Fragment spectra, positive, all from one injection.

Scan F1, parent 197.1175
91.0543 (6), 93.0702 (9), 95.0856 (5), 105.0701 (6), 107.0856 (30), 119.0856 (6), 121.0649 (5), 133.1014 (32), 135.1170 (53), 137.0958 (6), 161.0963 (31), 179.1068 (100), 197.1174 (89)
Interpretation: [M+H]+ of Loliolide (C11H16O3); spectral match. O=C1C=C2C(C)(C)CC(O)CC2(C)O1 Regioisomers cannot be ruled out by MS2. tR 2.5 min.
Peak assignments: 197.1174 C11H17O3+ (precursor); 179.1068 C11H15O2+ (H2O lost); 161.0963 C11H13O+ (2 H2O lost); 137.0958 C9H13O+ (C2H4O2 lost); 135.1170 C10H15+ (CH2O3 lost); 133.1014 C10H13+ (CH2O2 + H2O lost); 121.0649 C8H9O+ (C3H8O2 lost); 119.0856 C9H11+ (C2H6O3 lost); 107.0856 C8H11+ (C3H6O3 lost); 105.0701 C8H9+ (C3H8O3 lost); 95.0856 C7H11+; 93.0702 C7H9+; 91.0543 C7H7+

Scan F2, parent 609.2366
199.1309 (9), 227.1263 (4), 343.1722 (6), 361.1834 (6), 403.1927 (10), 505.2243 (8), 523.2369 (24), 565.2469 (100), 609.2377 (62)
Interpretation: Ion C24H42NaO16+, likely [M+Na]+ of C24H42O16; structure open. Confidence 0.95. tR 2.6 min.
Peak assignments: 609.2377 C24H42NaO16+ (precursor); 565.2469 C23H42NaO14+ (CO2 lost); 523.2369 C21H40NaO13+ (C3H2O3 lost); 505.2243 C21H38NaO12+; 403.1927 C17H32NaO9+; 361.1834 C15H30NaO8+; 343.1722 C15H28NaO7+; 199.1309 C9H20NaO3+

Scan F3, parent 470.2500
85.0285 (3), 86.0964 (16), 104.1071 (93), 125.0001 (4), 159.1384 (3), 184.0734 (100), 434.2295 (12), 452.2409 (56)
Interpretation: Level 3: related to LPC 10:0, with +C2H2O2 (+58.0055 Da). So [M+H]+ of C20H40NO9P. The formula is firmer than the structure. tR 2.6 min.
Peak assignments: 452.2409 C20H39NO8P+ (H2O lost); 184.0734 C5H15NO4P+; 125.0001 C2H6O4P+; 104.1071 C5H14NO+; 86.0964 C5H12N+

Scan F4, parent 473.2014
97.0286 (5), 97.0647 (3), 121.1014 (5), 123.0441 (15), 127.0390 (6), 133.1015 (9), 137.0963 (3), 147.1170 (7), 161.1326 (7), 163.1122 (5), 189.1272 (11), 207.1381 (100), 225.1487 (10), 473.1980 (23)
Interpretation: Ion formula C22H33O11+; adduct and structure open. Confidence 0.99. tR 2.6 min.
Peak assignments: 473.1980 C22H33O11+ (precursor); 225.1487 C13H21O3+; 207.1381 C13H19O2+; 189.1272 C13H17O+; 163.1122 C11H15O+; 161.1326 C12H17+; 147.1170 C11H15+; 133.1015 C10H13+; 127.0390 C6H7O3+; 123.0441 C7H7O2+; 97.0286 C5H5O2+

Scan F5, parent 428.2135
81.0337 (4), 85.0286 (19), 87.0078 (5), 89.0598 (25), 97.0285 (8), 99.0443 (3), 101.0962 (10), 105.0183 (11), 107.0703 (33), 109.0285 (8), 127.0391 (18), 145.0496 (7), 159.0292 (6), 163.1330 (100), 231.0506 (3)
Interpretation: Ion C17H34NO11+, likely [M+NH4]+ of C17H30O11; structure open. Confidence 1.00. tR 2.6 min.
Peak assignments: 163.1330 C8H19O3+; 159.0292 C6H7O5+; 145.0496 C6H9O4+; 127.0391 C6H7O3+; 109.0285 C6H5O2+; 107.0703 C4H11O3+; 105.0183 C3H5O4+; 101.0962 C6H13O+; 97.0285 C5H5O2+; 89.0598 C4H9O2+; 87.0078 C3H3O3+; 85.0286 C4H5O2+
Possible structures for C17H30O11 [M+NH4]+ (probability): CCCCOCCOCCOC1OC(COC(=O)CC(=O)O)C(O)C(O)C1O (in silico): 0.22; other: 0.78

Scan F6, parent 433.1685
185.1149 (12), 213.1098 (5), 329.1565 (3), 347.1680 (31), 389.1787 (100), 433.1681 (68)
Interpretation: Ion C17H30NaO11+, likely [M+Na]+ of C17H30O11; structure open. Confidence 0.97. tR 2.6 min.
Peak assignments: 433.1681 C17H30NaO11+ (precursor); 389.1787 C16H30NaO9+ (CO2 lost); 347.1680 C14H28NaO8+ (C3H2O3 lost); 213.1098 C9H18NaO4+; 185.1149 C8H18NaO3+

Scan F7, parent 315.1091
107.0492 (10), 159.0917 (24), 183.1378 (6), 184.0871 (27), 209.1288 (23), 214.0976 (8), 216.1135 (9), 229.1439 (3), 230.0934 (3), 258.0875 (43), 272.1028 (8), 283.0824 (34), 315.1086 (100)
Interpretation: Ion C15H15N4O4+, likely [M+H]+ of C15H14N4O4; structure open. Class: Pteridines and derivatives. Confidence 0.94. tR 2.7 min.
Peak assignments: 315.1086 C15H15N4O4+ (precursor); 283.0824 C14H11N4O3+ (CH4O lost); 272.1028 C14H14N3O3+ (HNCO lost); 258.0875 C13H12N3O3+ (C2H3NO lost); 230.0934 C12H12N3O2+ (C3H3NO2 lost); 216.1135 C12H14N3O+ (C3HNO3 lost); 214.0976 C12H12N3O+; 184.0871 C11H10N3+; 159.0917 C10H11N2+; 107.0492 C7H7O+

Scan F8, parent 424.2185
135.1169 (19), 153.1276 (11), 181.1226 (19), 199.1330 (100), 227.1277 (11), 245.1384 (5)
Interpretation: Ion C18H34NO10+, likely [M+NH4]+ of C18H30O10; structure open. Confidence 0.92. tR 2.7 min.
Peak assignments: 245.1384 C12H21O5+; 227.1277 C12H19O4+; 199.1330 C11H19O3+; 181.1226 C11H17O2+; 153.1276 C10H17O+; 135.1169 C10H15+

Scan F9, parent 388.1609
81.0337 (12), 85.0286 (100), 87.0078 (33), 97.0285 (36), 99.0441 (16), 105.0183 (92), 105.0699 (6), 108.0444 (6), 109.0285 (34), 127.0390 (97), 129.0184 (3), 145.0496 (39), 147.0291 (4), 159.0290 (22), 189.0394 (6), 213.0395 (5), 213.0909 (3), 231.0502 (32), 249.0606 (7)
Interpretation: Ion C17H26NO9+, likely [M+NH4]+ of C17H22O9; structure open. Confidence 0.99. tR 2.7 min.
Peak assignments: 249.0606 C9H13O8+; 231.0502 C9H11O7+; 213.0395 C9H9O6+; 189.0394 C7H9O6+; 159.0290 C6H7O5+; 145.0496 C6H9O4+; 127.0390 C6H7O3+; 109.0285 C6H5O2+; 105.0699 C8H9+; 105.0183 C3H5O4+; 99.0441 C5H7O2+; 97.0285 C5H5O2+; 87.0078 C3H3O3+; 85.0286 C4H5O2+; 81.0337 C5H5O+
Possible structures for C17H22O9 [M+NH4]+ (probability): O=C(O)CC(=O)OCC1OC(OCCc2ccccc2)C(O)C(O)C1O (in silico): 0.15; other: 0.85

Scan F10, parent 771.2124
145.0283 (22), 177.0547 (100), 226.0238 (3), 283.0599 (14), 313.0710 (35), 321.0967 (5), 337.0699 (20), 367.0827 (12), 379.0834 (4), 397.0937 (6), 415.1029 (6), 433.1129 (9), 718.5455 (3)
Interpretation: Ion formula C37H39O18+; adduct and structure open. Confidence 1.00. tR 2.7 min.
Peak assignments: 433.1129 C21H21O10+; 415.1029 C21H19O9+; 397.0937 C21H17O8+; 367.0827 C20H15O7+; 337.0699 C19H13O6+; 321.0967 C16H17O7+; 313.0710 C17H13O6+; 283.0599 C16H11O5+; 177.0547 C10H9O3+; 145.0283 C9H5O2+

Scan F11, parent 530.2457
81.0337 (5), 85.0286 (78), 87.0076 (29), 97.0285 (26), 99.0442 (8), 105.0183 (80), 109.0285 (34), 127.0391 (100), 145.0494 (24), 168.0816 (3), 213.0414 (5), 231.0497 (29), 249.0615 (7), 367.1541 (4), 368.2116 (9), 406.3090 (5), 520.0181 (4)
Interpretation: Ion C21H40NO14+, likely [M+NH4]+ of C21H36O14; structure open. Confidence 0.96. tR 2.7 min.
Peak assignments: 249.0615 C9H13O8+; 231.0497 C9H11O7+; 145.0494 C6H9O4+; 127.0391 C6H7O3+; 109.0285 C6H5O2+; 105.0183 C3H5O4+; 99.0442 C5H7O2+; 97.0285 C5H5O2+; 87.0076 C3H3O3+; 85.0286 C4H5O2+; 81.0337 C5H5O+

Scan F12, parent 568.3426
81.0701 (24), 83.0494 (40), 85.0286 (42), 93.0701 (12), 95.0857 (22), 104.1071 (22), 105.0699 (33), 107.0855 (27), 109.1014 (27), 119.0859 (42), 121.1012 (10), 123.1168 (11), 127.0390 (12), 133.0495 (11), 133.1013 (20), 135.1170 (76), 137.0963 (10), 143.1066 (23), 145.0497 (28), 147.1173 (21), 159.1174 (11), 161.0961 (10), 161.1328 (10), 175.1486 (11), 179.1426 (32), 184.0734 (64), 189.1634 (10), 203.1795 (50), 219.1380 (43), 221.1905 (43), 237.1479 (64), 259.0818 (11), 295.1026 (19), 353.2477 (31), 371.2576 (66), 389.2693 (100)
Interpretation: [M+H]+ of LPC 22:6, C30H50NO7P (rule-based lipid annotation). tR 2.7 min.
Peak assignments: 389.2693 C24H37O4+; 353.2477 C24H33O2+; 237.1479 C14H21O3+; 221.1905 C15H25O+; 219.1380 C14H19O2+; 203.1795 C15H23+; 189.1634 C14H21+; 184.0734 C5H15NO4P+; 179.1426 C12H19O+; 175.1486 C13H19+; 161.1328 C12H17+; 161.0961 C11H13O+; 159.1174 C12H15+; 147.1173 C11H15+; 145.0497 C6H9O4+; 143.1066 C8H15O2+; 137.0963 C9H13O+; 135.1170 C10H15+; 133.1013 C10H13+; 133.0495 C5H9O4+; 127.0390 C6H7O3+; 123.1168 C9H15+; 119.0859 C9H11+; 109.1014 C8H13+; 107.0855 C8H11+; 105.0699 C8H9+; 104.1071 C5H14NO+; 95.0857 C7H11+; 93.0701 C7H9+; 85.0286 C4H5O2+; 83.0494 C5H7O+; 81.0701 C6H9+

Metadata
Species: Cucumis melo
Instrument: Q Exactive
Treatment: uninoculated control
Material: root, start section
Time: 5 days
Study: bacterized roots
Repository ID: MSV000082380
